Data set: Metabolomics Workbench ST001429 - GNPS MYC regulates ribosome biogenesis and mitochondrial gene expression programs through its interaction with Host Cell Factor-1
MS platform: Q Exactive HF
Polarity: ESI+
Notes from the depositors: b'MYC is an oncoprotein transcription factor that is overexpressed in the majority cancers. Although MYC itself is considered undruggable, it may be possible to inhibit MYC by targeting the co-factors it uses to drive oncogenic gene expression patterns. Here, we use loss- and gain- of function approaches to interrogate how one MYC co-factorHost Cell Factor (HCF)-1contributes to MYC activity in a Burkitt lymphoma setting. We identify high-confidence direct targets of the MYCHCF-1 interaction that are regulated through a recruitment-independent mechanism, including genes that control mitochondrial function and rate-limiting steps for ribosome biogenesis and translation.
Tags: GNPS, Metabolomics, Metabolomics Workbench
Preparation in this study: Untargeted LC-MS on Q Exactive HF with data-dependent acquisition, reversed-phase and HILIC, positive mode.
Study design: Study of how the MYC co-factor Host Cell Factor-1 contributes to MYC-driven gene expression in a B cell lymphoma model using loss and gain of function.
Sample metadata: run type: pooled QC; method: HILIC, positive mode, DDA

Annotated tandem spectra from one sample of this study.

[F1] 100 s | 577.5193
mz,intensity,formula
55.055,8,C4H7+
57.070,20,C4H9+
67.054,11,C5H7+
69.070,15,C5H9+
71.086,13,C5H11+
81.070,16,C6H9+
83.086,14,C6H11+
95.086,21,C7H11+
109.101,11,C8H13+
577.519,100,precursor
Annotation: Ion formula C37H69O4+; adduct and structure open. Class: Glycerolipids. Confidence 1.00.

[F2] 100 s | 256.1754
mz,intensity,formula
89.060,65,C4H9O2+ from *CCOCCO
133.086,42,C6H13O3+ from *CCOCCOCCO
151.097,4,
177.112,7,C8H17O4+ from *CCOCCOCCOCCO
195.124,3,
239.149,100,C10H23O6+ (loss of NH3)
Annotation: Best structure, with high confidence: pentaethylene glycol, OCCOCCOCCOCCOCCO (C10H22O6, [M+NH4]+). Confidence 0.91.
Structure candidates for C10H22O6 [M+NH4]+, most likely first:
- pentaethylene glycol, OCCOCCOCCOCCOCCO, p=0.91
- none of these, p=0.09

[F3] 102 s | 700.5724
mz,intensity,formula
82.065,3,
252.269,7,C17H34N+
264.269,100,C18H34N+
282.279,8,C18H36NO+
490.498,2,
502.498,10,C34H64NO+ (loss of C6H14O7)
504.511,2,
520.509,24,C34H66NO2+ (loss of C6H12O6)
682.561,11,C40H76NO7+ (loss of H2O)
Annotation: HexCer 18:1;O2/16:0, C40H77NO8, [M+H]+; hexosylceramide by its class-specific fragments.

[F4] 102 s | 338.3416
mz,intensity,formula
57.070,14,C4H9+
69.070,18,C5H9+
81.070,10,C6H9+
83.085,17,C6H11+
95.085,11,C7H11+
97.101,16,C7H13+
135.117,9,C10H15+
303.305,18,C22H39+ (loss of H2O + NH3)
321.315,31,C22H41O+ (loss of NH3)
338.341,100,precursor
Annotation: C22H43NO, seen as [M+H]+: FA 22:1 amide.

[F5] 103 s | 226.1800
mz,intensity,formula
81.070,38,C6H9+ (loss of C7H15NO2)
83.086,16,C6H11+ (loss of C7H13NO2)
95.086,37,C7H11+ (loss of C6H13NO2)
107.086,26,C8H11+ (loss of C5H13NO2)
131.086,16,C10H11+ (loss of C3H13NO2)
163.148,24,C12H19+ (loss of CH5NO2)
173.133,53,C13H17+ (loss of 2 H2O + NH3)
180.175,28,C12H22N+ (loss of CH2O2)
191.143,16,C13H19O+ (loss of H2O + NH3)
226.180,100,precursor
Annotation: Ion formula C13H24NO2+; adduct and structure open. Confidence 1.00.

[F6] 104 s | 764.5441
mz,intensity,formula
67.054,9,C5H7+
69.070,11,C5H9+
81.070,13,C6H9+
83.086,11,C6H11+
95.086,13,C7H11+
97.101,7,C7H13+
121.101,7,C9H13+
313.275,8,C19H37O3+
339.291,7,
575.503,100,C37H67O4+ (loss of C3H12NO6P)
Annotation: Level 3: PG 34:2 | C40H75O10P | [M+NH4]+.

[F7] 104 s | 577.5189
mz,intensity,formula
57.070,17,C4H9+
67.054,10,C5H7+
69.070,13,C5H9+
71.086,13,C5H11+
81.070,16,C6H9+
83.086,12,C6H11+
95.086,21,C7H11+
97.101,8,C7H13+
109.101,11,C8H13+
577.519,100,precursor
Annotation: Ion formula C37H69O4+; adduct and structure open. Class: Glycerolipids. Confidence 1.00.

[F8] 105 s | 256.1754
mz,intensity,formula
89.060,59,C4H9O2+ from *CCOCCO
133.086,43,C6H13O3+ from *CCOCCOCCO
151.097,3,
177.112,6,C8H17O4+ from *CCOCCOCCOCCO
195.123,2,
239.149,100,C10H23O6+ (loss of NH3)
Annotation: Best structure, with high confidence: pentaethylene glycol, OCCOCCOCCOCCOCCO (C10H22O6, [M+NH4]+). Class: Organooxygen compounds. Confidence 0.91.
Structure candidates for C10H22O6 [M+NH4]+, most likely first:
- pentaethylene glycol, OCCOCCOCCOCCOCCO, p=0.91
- none of these, p=0.09

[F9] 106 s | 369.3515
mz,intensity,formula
81.070,13,C6H9+
83.086,8,C6H11+
95.086,18,C7H11+
109.101,15,C8H13+
133.101,8,C10H13+
135.117,16,C10H15+
147.117,27,C11H15+
161.133,24,C12H17+
175.148,9,C13H19+ (loss of C14H26)
369.351,100,precursor
Annotation: Ion formula C27H45+; adduct and structure open. May be an in-source fragment. Confidence 1.00.

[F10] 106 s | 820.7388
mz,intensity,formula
57.070,20,C4H9+
69.070,22,C5H9+
81.070,27,C6H9+
95.086,27,C7H11+
339.289,23,C21H39O3+
367.321,20,C23H43O3+
521.457,82,C33H61O4+
547.472,42,C35H63O4+
549.487,100,C35H65O4+
575.503,38,C37H67O4+
Annotation: triacylglycerol; TG 48:2; C51H94O6; [M+NH4]+. Only the total of carbons and double bonds is known.

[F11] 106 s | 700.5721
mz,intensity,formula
82.065,2,
252.269,7,C17H34N+
256.263,2,
264.269,100,C18H34N+
282.279,7,C18H36NO+
502.498,12,C34H64NO+ (loss of C6H14O7)
504.512,2,
520.509,26,C34H66NO2+ (loss of C6H12O6)
682.562,11,C40H76NO7+ (loss of H2O)
Annotation: Fragments are those of a hexosylceramide. Mass fits HexCer 18:1;O2/16:0, C40H77NO8, as [M+H]+.

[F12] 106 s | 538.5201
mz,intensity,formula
73.047,20,
149.045,21,
167.056,29,
264.269,44,C18H34N+
281.051,15,
299.062,77,
300.063,42,
301.060,100,
417.035,26,
505.107,17,
Annotation: Level 3: Cer 18:1;O2/16:0 | C34H67NO3 | [M+H]+.
